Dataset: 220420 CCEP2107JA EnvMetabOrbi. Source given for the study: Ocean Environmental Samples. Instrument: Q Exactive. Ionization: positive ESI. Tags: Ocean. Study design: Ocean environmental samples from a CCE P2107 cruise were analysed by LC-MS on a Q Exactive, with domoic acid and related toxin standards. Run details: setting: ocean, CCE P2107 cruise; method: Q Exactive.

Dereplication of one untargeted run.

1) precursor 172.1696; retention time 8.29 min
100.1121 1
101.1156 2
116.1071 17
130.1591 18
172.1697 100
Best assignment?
C10H22NO+; most likely C10H21NO as [M+H]+. No structure assigned.
Candidates for C10H21NO [M+H]+, with the chance of each: 26% N,N-Dibutylacetamide, CCCCN(CCCC)C(C)=O | 74% none of these

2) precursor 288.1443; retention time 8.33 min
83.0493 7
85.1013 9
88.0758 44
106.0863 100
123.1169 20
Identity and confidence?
The ion is best explained as C13H22NO6+.

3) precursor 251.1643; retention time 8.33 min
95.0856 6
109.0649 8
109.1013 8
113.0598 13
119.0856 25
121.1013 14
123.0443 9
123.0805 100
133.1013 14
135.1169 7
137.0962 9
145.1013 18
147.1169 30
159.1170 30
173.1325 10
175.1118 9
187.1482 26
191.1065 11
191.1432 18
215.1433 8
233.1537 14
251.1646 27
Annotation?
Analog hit: Damsin | C=C1C(=O)OC2C1CCC(C)C1CCC(=O)C12C | [M+H]+ | delta +2.0157 | +H2. That gives C15H22O3 ([M+H]+). The formula is firmer than the structure.

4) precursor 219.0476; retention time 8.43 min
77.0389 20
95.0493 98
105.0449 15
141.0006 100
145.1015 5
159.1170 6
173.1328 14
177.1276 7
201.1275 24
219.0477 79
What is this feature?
Diphenylsulfone, O=S(=O)(c1ccccc1)c1ccccc1; C12H10O2S, [M+H]+. No standard was run. Likely class: Benzene and substituted derivatives.
Candidates for C12H10O2S [M+H]+, with the chance of each: 92% Diphenylsulfone, O=S(=O)(c1ccccc1)c1ccccc1 | 8% none of these

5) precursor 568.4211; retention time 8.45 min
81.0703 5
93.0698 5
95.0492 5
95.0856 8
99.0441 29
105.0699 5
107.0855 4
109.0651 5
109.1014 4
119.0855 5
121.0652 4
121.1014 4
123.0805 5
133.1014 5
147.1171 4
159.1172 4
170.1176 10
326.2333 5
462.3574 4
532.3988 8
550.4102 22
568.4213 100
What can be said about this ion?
Composition C32H58NO7+; not identified further.

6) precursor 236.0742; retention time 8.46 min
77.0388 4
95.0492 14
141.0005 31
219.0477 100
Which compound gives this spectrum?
Diphenylsulfone, O=S(=O)(c1ccccc1)c1ccccc1; C12H10O2S, [M+NH4]+. No standard was run.
Candidates for C12H10O2S [M+NH4]+, with the chance of each: 95% Diphenylsulfone, O=S(=O)(c1ccccc1)c1ccccc1 | 5% none of these

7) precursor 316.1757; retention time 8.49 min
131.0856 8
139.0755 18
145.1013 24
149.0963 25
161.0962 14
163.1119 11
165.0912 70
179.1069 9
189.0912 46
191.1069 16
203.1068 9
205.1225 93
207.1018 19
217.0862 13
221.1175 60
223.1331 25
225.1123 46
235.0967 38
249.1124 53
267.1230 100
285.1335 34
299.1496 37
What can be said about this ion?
C15H26NO6+; most likely C15H22O6 as [M+NH4]+. No structure assigned.

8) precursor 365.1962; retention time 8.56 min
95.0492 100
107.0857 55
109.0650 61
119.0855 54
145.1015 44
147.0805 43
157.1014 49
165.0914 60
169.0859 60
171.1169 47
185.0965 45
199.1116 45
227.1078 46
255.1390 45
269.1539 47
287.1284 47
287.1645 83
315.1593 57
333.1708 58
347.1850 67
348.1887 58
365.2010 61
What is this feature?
No annotation.

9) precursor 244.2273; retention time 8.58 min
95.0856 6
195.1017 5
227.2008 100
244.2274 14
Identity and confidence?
Composition C14H30NO2+; not identified further.

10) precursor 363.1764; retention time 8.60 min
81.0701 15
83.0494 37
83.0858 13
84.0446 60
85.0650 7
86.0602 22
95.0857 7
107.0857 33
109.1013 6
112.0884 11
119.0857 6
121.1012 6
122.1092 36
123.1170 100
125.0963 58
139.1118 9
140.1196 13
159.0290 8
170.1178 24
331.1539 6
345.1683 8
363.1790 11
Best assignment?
Formula only (level 4): ion C15H27N2O8+; adduct uncertain.

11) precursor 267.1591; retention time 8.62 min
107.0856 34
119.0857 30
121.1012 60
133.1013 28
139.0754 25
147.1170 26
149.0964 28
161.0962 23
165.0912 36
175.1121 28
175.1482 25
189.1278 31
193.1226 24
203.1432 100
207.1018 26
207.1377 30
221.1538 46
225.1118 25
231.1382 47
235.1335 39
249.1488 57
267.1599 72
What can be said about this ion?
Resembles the [M+H]+ spectrum of Damsin (C=C1C(=O)OC2C1CCC(C)C1CCC(=O)C12C, m/z 249.1485); the precursor differs by +H2O. That gives C15H23O4+. The link is tentative.

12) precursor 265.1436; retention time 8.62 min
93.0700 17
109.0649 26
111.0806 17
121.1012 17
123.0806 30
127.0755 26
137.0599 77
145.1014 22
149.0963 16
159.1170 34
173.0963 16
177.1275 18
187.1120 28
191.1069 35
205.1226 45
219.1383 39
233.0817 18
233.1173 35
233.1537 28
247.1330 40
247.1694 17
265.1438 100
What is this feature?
Composition C15H21O4+; not identified further.

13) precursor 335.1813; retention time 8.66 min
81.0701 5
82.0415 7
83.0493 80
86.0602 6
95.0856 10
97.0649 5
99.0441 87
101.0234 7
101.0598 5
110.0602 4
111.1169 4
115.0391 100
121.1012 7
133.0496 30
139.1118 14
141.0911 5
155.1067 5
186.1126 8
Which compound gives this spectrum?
Best formula C14H26N2O7 as [M+H]+; not identified further.

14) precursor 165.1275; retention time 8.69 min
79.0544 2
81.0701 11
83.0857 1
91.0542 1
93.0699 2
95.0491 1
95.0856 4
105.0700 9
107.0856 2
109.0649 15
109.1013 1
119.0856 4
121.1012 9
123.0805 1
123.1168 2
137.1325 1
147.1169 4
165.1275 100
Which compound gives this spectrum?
Composition C11H17O+; not identified further.

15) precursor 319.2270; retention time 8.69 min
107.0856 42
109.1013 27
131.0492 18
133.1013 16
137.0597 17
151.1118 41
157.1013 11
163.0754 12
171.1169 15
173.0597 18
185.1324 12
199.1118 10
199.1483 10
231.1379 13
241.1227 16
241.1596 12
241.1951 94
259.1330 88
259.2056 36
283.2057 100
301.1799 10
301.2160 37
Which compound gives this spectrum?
Composition C20H31O3+; not identified further.

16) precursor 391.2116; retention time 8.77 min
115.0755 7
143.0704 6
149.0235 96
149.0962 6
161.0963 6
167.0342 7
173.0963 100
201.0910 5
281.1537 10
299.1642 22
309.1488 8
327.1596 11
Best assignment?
Composition C22H31O6+; not identified further.

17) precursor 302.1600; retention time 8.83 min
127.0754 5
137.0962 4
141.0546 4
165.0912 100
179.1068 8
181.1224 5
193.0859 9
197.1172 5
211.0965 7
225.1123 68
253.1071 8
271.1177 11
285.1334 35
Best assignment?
C14H24NO6+; most likely C14H20O6 as [M+NH4]+. No structure assigned.

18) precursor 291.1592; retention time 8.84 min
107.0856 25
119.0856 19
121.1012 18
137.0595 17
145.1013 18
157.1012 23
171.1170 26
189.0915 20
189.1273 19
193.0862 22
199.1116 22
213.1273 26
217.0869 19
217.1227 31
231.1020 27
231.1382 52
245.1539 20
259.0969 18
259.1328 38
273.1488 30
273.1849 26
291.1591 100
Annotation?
Composition C17H23O4+; not identified further.

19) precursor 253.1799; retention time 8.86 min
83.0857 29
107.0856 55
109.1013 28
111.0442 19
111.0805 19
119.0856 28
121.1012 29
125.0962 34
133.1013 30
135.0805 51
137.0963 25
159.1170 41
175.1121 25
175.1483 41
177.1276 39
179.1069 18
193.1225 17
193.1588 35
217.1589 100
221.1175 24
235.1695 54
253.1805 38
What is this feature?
Composition C15H25O3+; not identified further.

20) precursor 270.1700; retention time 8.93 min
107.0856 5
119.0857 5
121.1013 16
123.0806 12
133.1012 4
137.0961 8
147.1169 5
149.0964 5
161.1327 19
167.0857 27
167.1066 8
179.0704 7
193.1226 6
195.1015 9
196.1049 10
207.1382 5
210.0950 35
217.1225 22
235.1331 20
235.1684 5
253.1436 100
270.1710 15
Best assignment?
C14H24NO4+; most likely C14H20O4 as [M+NH4]+. No structure assigned.
Candidates for C14H20O4 [M+NH4]+, with the chance of each: 12% CC1CCC2CC(=O)OC3OC4(C)CCC1C23O4 | 3% Talaperoxide d, CC1(C)CCC(=O)C2(C)OOC3CC12CCC3=O | 85% none of these

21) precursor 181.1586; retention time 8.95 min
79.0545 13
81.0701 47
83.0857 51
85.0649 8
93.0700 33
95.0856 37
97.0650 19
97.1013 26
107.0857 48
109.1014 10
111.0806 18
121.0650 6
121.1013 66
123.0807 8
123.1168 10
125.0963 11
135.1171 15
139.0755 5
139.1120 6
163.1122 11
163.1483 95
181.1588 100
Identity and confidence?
Composition C12H21O+; not identified further.

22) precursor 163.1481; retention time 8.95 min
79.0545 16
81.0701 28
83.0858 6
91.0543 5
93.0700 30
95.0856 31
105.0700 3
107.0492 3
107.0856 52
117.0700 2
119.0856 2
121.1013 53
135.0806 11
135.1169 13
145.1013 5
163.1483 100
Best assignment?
Composition C12H19+; not identified further. Possibly formed in the source.

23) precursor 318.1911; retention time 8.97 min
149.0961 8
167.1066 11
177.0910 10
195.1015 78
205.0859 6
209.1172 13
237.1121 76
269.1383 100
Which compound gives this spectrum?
C15H28NO6+; most likely C15H24O6 as [M+NH4]+. No structure assigned.

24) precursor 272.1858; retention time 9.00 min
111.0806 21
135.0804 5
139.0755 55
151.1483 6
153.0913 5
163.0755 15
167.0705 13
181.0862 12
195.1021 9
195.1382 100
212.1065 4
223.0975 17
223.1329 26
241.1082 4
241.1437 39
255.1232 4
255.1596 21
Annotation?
C14H26NO4+; most likely C14H22O4 as [M+NH4]+. No structure assigned.

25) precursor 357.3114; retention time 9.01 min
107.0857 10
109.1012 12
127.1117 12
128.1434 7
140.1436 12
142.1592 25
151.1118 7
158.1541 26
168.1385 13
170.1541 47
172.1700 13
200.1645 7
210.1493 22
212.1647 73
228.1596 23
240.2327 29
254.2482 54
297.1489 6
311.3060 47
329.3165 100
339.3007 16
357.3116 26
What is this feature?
C20H41N2O3+; most likely C20H40N2O3 as [M+H]+. No structure assigned.
